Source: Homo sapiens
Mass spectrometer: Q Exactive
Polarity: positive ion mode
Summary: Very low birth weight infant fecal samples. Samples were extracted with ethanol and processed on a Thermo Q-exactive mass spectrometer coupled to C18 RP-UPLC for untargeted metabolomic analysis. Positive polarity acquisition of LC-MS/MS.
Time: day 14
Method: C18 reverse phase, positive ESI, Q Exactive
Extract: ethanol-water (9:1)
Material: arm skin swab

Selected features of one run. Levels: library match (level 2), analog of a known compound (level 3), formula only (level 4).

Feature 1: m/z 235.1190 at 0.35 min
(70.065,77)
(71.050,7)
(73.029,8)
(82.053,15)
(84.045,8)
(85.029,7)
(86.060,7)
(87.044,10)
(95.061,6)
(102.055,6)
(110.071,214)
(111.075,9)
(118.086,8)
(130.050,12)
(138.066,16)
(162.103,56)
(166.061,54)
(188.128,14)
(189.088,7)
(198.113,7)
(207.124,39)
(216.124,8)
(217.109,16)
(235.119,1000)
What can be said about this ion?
Diagnostic: 110.071 histidine immonium, 70.065 pyrrolinium (proline/pyrrolidine immonium). [M+H]+, C11H14N4O2, O=C1NC(Cc2cnc[nH]2)C(=O)N2CCCC12, Cyclo(his-pro) [level 2] A positional isomer or stereoisomer could give the same spectrum. Compound class: Carboxylic acids and derivatives.

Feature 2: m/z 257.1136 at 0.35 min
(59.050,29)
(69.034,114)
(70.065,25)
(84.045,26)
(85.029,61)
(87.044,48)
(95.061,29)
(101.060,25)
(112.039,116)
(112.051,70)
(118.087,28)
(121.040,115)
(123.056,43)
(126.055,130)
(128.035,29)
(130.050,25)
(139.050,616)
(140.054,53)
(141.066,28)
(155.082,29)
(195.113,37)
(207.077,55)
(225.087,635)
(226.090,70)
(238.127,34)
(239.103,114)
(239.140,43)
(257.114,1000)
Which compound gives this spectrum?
Fragment formulas: 225.087 C10H13N2O4+, 139.050 C6H7N2O2+, 126.055 C6H8NO2+. The ion is C11H17N2O5+.

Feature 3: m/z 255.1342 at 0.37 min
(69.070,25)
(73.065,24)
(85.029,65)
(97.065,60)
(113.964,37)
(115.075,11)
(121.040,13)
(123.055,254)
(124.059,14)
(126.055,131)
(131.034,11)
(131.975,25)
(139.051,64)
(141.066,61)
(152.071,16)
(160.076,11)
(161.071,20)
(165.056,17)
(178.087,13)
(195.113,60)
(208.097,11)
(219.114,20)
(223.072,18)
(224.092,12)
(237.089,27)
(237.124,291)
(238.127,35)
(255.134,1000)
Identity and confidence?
Assigned ions: 237.124 C12H17N2O3+, 141.066 C6H9N2O2+, 139.051 C6H7N2O2+, 126.055 C6H8NO2+, 123.055 C6H7N2O+, 85.029 C4H5O2+. Likely formula C12H18N2O4 ([M+H]+, ion C12H19N2O4+).

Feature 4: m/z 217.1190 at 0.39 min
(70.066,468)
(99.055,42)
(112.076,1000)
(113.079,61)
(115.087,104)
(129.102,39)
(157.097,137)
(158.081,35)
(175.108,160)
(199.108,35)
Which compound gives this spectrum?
Fragment formulas: 112.076 C6H10NO+, 70.066 C4H8N+. 2,5-Bis(acetylamino)pentanoic acid, C9H16N2O4, [M+H]+, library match (level 2). SMILES CC(=O)NCCCC(NC(C)=O)C(=O)O Stereochemistry is not determined. Belongs to Carboxylic acids and derivatives.

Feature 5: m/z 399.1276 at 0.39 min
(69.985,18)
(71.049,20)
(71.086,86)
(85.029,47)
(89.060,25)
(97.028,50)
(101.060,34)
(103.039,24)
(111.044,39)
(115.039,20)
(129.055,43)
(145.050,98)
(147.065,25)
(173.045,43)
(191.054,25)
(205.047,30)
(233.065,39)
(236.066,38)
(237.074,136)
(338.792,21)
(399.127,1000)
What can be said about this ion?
Fragments: 237.074 C10H14NaO5+, 145.050 C6H9O4+, 71.086 C5H11+. Likely formula C16H24O10 ([M+Na]+, ion C16H24NaO10+).

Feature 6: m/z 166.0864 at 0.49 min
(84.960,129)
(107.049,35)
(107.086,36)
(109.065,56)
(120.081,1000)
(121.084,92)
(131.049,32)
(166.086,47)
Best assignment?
Assigned ions: 120.081 C8H10N+, 109.065 C7H9O+. The ion is C9H12NO2+.

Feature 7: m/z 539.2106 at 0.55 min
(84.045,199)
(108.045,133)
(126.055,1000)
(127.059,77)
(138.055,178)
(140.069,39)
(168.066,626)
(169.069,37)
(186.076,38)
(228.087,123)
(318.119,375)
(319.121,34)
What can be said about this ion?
Fragments: 318.119 C13H20NO8+, 168.066 C8H10NO3+, 138.055 C7H8NO2+, 126.055 C6H8NO2+, 108.045 C6H6NO+, 84.045 C4H6NO+. Likely formula C21H34N2O14 ([M+H]+, ion C21H35N2O14+). Class: Organooxygen compounds.
Chance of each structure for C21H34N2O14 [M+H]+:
  (DAG)(NAM)-None, CC(=O)NC1C(OC2C(CO)OC(O)C(NC(C)=O)C2OC(C)C(=O)O)OC(COC(C)=O)C(O)C1O 0.12
  CC(=O)NC1C(O)OC(CO)C(OC2OC(COC(C)=O)C(O)C(OC(C)C(=O)O)C2NC(C)=O)C1O (in silico) 0.08
  (NAG)(DAM)-None, CC(=O)NC1C(OC2C(COC(C)=O)OC(O)C(NC(C)=O)C2OC(C)C(=O)O)OC(CO)C(O)C1O 0.05
  something else 0.75

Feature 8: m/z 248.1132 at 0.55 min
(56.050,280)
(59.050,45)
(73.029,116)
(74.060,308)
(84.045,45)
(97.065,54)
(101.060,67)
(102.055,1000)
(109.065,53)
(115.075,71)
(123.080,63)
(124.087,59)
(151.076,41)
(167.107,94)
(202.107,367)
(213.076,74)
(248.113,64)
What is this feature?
Fragments: 213.076 C10H13O5+, 202.107 C9H16NO4+, 102.055 C4H8NO2+, 74.060 C3H8NO+, 73.029 C3H5O2+, 56.050 C3H6N+. Tentative composition C10H18NO6+. Class: Carboxylic acids and derivatives.

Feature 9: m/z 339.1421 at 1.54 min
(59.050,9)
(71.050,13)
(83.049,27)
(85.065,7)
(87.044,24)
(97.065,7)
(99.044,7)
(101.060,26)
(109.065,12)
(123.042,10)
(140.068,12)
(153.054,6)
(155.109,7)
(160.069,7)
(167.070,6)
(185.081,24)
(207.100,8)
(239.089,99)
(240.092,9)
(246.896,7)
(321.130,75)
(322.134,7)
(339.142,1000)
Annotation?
Peaks explained: 321.130 C15H22NaO6+, 239.089 C10H16NaO5+, 101.060 C5H9O2+, 83.049 C5H7O+. Likely formula C15H24O7 ([M+Na]+, ion C15H24NaO7+).

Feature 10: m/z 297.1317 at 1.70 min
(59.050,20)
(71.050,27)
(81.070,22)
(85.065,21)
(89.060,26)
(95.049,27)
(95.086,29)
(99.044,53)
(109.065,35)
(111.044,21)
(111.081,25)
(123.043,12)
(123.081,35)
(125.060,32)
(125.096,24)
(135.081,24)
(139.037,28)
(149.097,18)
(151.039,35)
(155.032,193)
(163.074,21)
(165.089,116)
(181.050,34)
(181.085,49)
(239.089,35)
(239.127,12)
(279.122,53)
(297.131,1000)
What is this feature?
Peaks explained: 279.122 C13H20NaO5+, 181.085 C8H14NaO3+, 165.089 C8H14NaO2+, 155.032 C5H8NaO4+, 109.065 C7H9O+, 99.044 C5H7O2+. Likely formula C13H22O6 ([M+Na]+, ion C13H22NaO6+).

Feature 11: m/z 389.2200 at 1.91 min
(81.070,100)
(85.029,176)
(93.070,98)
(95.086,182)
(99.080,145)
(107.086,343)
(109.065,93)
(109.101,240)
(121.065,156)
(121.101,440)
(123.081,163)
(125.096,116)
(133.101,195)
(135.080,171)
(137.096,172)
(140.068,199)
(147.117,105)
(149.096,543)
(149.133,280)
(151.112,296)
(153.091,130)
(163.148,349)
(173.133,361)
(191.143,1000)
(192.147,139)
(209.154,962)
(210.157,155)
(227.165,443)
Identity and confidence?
Peaks explained: 227.165 C13H23O3+, 209.154 C13H21O2+, 191.143 C13H19O+, 173.133 C13H17+, 163.148 C12H19+, 149.096 C10H13O+. Likely formula C19H32O8 ([M+H]+, ion C19H33O8+). Class: Fatty Acyls.

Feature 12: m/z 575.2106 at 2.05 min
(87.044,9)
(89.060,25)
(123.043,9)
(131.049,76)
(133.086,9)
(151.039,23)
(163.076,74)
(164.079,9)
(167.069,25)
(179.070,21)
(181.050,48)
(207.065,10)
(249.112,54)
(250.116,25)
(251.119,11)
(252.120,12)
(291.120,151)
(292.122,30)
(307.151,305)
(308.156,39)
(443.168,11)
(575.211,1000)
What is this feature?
Assigned ions: 307.151 C15H24NaO5+, 291.120 C14H20NaO5+, 181.050 C9H9O4+, 167.069 C7H12NaO3+, 163.076 C10H11O2+, 131.049 C9H7O+. Likely formula C27H36O12 ([M+Na]+, ion C27H36NaO12+).
Chance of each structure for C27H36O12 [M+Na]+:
  Lyoniside, COc1cc(C2c3c(cc(OC)c(O)c3OC)CC(CO)C2COC2OCC(O)C(O)C2O)cc(OC)c1O 0.10
  something else 0.90

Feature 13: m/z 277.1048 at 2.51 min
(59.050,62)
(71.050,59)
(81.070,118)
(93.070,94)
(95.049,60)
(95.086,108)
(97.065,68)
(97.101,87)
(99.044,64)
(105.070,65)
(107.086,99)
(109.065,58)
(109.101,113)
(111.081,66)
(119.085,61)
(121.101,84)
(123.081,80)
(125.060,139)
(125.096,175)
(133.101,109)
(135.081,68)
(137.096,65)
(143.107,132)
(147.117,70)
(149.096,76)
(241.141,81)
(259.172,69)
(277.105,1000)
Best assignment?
Fragment formulas: 143.107 C8H15O2+, 125.060 C7H9O2+, 109.101 C8H13+, 81.070 C6H9+. Likely formula C13H18O5 ([M+Na]+, ion C13H18NaO5+).

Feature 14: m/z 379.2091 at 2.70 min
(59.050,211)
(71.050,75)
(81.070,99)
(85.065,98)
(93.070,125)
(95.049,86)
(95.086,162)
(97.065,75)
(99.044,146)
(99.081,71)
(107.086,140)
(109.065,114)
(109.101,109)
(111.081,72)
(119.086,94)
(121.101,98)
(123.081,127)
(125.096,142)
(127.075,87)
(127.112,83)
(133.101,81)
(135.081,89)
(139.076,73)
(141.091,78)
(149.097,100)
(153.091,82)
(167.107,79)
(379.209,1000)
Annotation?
The ion is C19H32NaO6+. This ion alone may not settle the call.

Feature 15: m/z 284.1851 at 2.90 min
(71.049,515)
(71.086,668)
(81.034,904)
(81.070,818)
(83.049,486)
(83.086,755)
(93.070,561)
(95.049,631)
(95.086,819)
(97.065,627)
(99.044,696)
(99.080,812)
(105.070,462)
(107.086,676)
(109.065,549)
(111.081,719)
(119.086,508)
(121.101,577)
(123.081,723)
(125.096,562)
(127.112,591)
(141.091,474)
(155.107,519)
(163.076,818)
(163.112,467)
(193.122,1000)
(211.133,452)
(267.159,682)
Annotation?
Fragment formulas: 193.122 C12H17O2+, 95.086 C7H11+, 81.034 C5H5O+. The ion is C15H26NO4+.

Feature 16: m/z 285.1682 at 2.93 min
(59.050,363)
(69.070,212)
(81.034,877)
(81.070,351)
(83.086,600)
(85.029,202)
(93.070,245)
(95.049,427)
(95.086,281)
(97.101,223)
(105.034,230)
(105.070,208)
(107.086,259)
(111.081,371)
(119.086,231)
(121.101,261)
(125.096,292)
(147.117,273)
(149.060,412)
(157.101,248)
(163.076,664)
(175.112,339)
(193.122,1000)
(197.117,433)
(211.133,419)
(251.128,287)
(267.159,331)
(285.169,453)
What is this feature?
Fragment formulas: 193.122 C12H17O2+, 81.034 C5H5O+. The ion is C15H25O5+.
Chance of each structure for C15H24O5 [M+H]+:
  O=C(CCCCCCCc1ccco1)OCC(O)CO (in silico) 0.11
  CCC=CCC1C(=O)CCC1CC(=O)OCC(O)CO 0.10
  something else 0.79

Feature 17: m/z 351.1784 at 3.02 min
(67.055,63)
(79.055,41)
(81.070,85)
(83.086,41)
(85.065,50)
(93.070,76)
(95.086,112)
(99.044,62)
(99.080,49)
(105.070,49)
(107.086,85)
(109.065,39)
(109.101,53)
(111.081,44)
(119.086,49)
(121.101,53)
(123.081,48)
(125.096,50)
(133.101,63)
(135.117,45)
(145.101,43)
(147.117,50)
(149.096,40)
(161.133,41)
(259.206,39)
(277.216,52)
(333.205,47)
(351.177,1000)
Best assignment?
Main product ions: 107.086 C8H11+, 95.086 C7H11+, 81.070 C6H9+. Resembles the [M+Na]+ spectrum of a known compound (CC(=O)OC1C(O)C(C)(O)C(C=CC(=O)O)C2(C)CCCC(C)(C)C12, m/z 377.1935); the precursor differs by -C2H2. Likely C17H28O6, observed as [M+Na]+. The link is tentative.

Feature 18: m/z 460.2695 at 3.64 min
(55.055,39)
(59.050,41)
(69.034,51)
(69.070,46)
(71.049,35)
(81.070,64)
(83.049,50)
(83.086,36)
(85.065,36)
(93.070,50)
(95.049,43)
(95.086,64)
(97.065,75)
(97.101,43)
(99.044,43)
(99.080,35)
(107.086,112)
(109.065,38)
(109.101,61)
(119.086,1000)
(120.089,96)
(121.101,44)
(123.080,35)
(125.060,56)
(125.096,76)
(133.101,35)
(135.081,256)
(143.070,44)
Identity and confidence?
Fragments: 135.081 C9H11O+, 119.086 C9H11+, 107.086 C8H11+, 97.065 C6H9O+, 95.086 C7H11+, 81.070 C6H9+. C25H35N5NaO2+ fits the precursor and fragments; [M+Na]+ of C25H35N5O2. Structure not assigned.

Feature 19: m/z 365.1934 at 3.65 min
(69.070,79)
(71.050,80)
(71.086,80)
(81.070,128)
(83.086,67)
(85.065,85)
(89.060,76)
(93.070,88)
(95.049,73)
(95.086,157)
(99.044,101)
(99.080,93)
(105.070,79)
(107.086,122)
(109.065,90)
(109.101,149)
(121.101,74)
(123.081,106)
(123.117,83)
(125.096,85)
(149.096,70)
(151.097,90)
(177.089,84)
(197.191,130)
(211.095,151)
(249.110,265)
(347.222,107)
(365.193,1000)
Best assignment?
Peaks explained: 249.110 C12H18NaO4+, 211.095 C9H16NaO4+, 197.191 C13H25O+, 109.101 C8H13+, 95.086 C7H11+, 81.070 C6H9+. Likely formula C18H30O6 ([M+Na]+, ion C18H30NaO6+).

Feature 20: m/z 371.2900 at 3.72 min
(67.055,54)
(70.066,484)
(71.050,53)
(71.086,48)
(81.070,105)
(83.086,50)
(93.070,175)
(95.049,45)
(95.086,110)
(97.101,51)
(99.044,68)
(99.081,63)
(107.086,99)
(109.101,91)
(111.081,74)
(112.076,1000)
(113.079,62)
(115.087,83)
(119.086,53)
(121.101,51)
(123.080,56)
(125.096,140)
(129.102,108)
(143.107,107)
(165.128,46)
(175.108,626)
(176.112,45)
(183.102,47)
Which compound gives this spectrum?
Fragments: 175.108 C7H15N2O3+, 129.102 C6H13N2O+, 112.076 C6H10NO+, 95.086 C7H11+, 93.070 C7H9+, 70.066 C4H8N+. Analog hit: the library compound | CCCCCCCCCCCCCCCC(=O)NCCCC(NC(C)=O)C(=O)O | [M+H]+ | delta -42.0470 | -C3H6. Likely C20H38N2O4, observed as [M+H]+. Likely change: C3H6 fewer (shorter chain). The link is tentative.

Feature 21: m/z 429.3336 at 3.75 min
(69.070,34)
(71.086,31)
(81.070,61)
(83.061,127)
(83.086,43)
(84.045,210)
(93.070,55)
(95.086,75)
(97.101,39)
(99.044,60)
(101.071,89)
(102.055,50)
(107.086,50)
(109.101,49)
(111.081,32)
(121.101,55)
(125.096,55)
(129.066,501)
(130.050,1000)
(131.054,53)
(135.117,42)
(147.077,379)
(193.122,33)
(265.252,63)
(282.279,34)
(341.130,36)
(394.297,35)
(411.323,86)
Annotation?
Fragments: 130.050 C5H8NO3+, 129.066 C5H9N2O2+. Likely formula C23H44N2O5 ([M+H]+, ion C23H45N2O5+). Class: Carboxylic acids and derivatives.

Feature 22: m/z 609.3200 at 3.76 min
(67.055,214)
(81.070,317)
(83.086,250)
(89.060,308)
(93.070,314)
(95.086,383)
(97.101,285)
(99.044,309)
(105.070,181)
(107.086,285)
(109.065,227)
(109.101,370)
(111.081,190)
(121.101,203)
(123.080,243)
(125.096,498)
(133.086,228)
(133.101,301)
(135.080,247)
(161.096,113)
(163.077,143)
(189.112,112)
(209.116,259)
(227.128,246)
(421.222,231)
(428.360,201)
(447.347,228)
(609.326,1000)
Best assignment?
Likely formula C30H50O11 ([M+Na]+, ion C30H50NaO11+). Class: Glycerolipids. This ion alone may not settle the call.
